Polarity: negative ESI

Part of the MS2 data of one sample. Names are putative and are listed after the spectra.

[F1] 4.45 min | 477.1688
477.1690 100 C25H30ClO7- (precursor)
441.1925 32 C25H29O7- loss of HCl
379.1920 15 C24H27O4- loss of CH3ClO3
423.1820 5 C25H27O6- loss of H3ClO
[F2] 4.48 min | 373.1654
373.1640 100 C21H25O6- (precursor)
329.1757 34 C20H25O4- loss of CO2
285.1858 13 C19H25O2- loss of C2O4
267.1750 10 C19H23O-
[F3] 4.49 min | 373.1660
373.1652 100 C21H25O6- (precursor)
329.1762 35 C20H25O4- loss of CO2
285.1861 12 C19H25O2- loss of C2O4
267.1756 10 C19H23O-
[F4] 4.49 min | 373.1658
373.1647 100 C21H25O6- (precursor)
329.1759 43 C20H25O4- loss of CO2
285.1862 15 C19H25O2- loss of C2O4
267.1759 12 C19H23O-
[F5] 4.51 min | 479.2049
171.1028 100 C9H15O3-
78.9591 53 O3P-
152.9960 44 C3H6O5P-
307.0953 31 C12H20O7P-
[F6] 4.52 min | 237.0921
115.0554 100 C9H7-
193.1024 90 C15H13- loss of CO2
237.0919 39 C16H13O2- (precursor)
191.0868 32 C15H11- loss of CH2O2
[F7] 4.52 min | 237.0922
115.0555 100 C9H7-
193.1026 64 C15H13- loss of CO2
191.0869 36 C15H11- loss of CH2O2
237.0926 27 C16H13O2- (precursor)
[F8] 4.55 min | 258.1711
74.0246 100 C2H4NO2-
130.0510 50 C5H8NO3-
258.1711 16 C13H24NO4- (precursor)
[F9] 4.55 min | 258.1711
74.0245 100 C2H4NO2-
130.0510 33 C5H8NO3-
258.1711 16 C13H24NO4- (precursor)
116.0353 10 C4H6NO3-
[F10] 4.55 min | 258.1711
74.0246 100 C2H4NO2-
130.0512 98 C5H8NO3-
258.1713 43 C13H24NO4- (precursor)
116.0354 23 C4H6NO3-
[F11] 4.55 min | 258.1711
130.0510 100 C5H8NO3-
74.0246 95 C2H4NO2-
258.1714 40 C13H24NO4- (precursor)
116.0353 20 C4H6NO3-
[F12] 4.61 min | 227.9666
78.9187 100 Br-
227.9668 39 C8H7BrNO2- (precursor)
183.9768 6 C7H7BrN- loss of CO2
184.1134 4
[F13] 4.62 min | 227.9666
78.9187 100 Br-
227.9665 14 C8H7BrNO2- (precursor)
130.0871 5
184.1129 5
[F14] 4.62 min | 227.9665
78.9187 100 Br-
227.9667 17 C8H7BrNO2- (precursor)
130.0874 5
184.1134 4
[F15] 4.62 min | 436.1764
176.0355 100 C9H6NO3-
367.1062 46 C20H17NO6-•
175.0276 45 C9H5NO3-•
148.0406 15 C8H6NO2-
147.0328 7
[F16] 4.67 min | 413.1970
413.1976 100 C24H29O6- (precursor)
369.2079 54 C23H29O4- loss of CO2
351.1971 7 C23H27O3- loss of CH2O3
333.1864 6 C23H25O2- loss of CH4O4
313.1815 6 C20H25O3-
367.1926 4 C23H27O4- loss of CH2O2
275.1444 4 C20H19O-
307.2065 3 C22H27O-
[F17] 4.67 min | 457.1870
457.1873 100 C25H29O8- (precursor)
117.0194 83 C4H5O4-
313.1812 65 C20H25O3-
369.2080 16 C23H29O4- loss of C2O4
357.1710 15 C21H25O5-
413.1972 13 C24H29O6- loss of CO2
73.0294 11 C3H5O2-
411.1833 4
269.1914 3
71.0138 3
[F18] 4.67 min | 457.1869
457.1872 100 C25H29O8- (precursor)
117.0193 65 C4H5O4-
313.1808 51 C20H25O3-
357.1707 11 C21H25O5-
413.1976 11 C24H29O6- loss of CO2
369.2077 11 C23H29O4- loss of C2O4
73.0293 9 C3H5O2-
411.1797 3
269.1906 3 C19H25O-
71.0136 2

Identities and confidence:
F1 (477.1688): The ion is C25H30ClO7-.
F2 (373.1654): Ion C21H25O6-, likely [M-H]- of C21H26O6; structure open.
F3 (373.1660): Ion C21H25O6-, likely [M-H]- of C21H26O6; structure open.
F4 (373.1658): Ion C21H25O6-, likely [M-H]- of C21H26O6; structure open.
F5 (479.2049): The ion is C21H36O10P-. Class: Glycerophospholipids.
F6 (237.0921): The ion is C16H13O2-. Confidence 1.00.
F7 (237.0922): The ion is C16H13O2-. Confidence 1.00.
F8 (258.1711): Ion C13H24NO4-, likely [M-H]- of C13H25NO4; structure open. Confidence 0.99.
F9 (258.1711): Ion C13H24NO4-, likely [M-H]- of C13H25NO4; structure open. Class: Carboxylic acids and derivatives.
Chance of each structure for C13H25NO4 [M-H]-: 3-hydroxyundecanoyl glycine, CCCCCCCCC(O)CC(=O)NCC(=O)O (in silico): 11%; other: 89%
F10 (258.1711): Ion C13H24NO4-, likely [M-H]- of C13H25NO4; structure open. Class: Carboxylic acids and derivatives. Confidence 0.99.
Chance of each structure for C13H25NO4 [M-H]-: 3-hydroxyundecanoyl glycine, CCCCCCCCC(O)CC(=O)NCC(=O)O (in silico): 11%; other: 89%
F11 (258.1711): Ion C13H24NO4-, likely [M-H]- of C13H25NO4; structure open. Class: Carboxylic acids and derivatives. Confidence 0.99.
Chance of each structure for C13H25NO4 [M-H]-: 3-hydroxyundecanoyl glycine, CCCCCCCCC(O)CC(=O)NCC(=O)O (in silico): 11%; other: 89%
F12 (227.9666): Ion C8H7BrNO2-, likely [M-H]- of C8H8BrNO2; structure open. Confidence 0.99.
F13 (227.9666): Ion C8H7BrNO2-, likely [M-H]- of C8H8BrNO2; structure open. Confidence 0.99.
F14 (227.9665): Ion C8H7BrNO2-, likely [M-H]- of C8H8BrNO2; structure open. Confidence 0.99.
F15 (436.1764): Ion C25H26NO6-, likely [M-H]- of C25H27NO6; structure open.
F16 (413.1970): The ion is C24H29O6-. Class: Steroids and steroid derivatives.
F17 (457.1870): The ion is C25H29O8-.
F18 (457.1869): The ion is C25H29O8-.
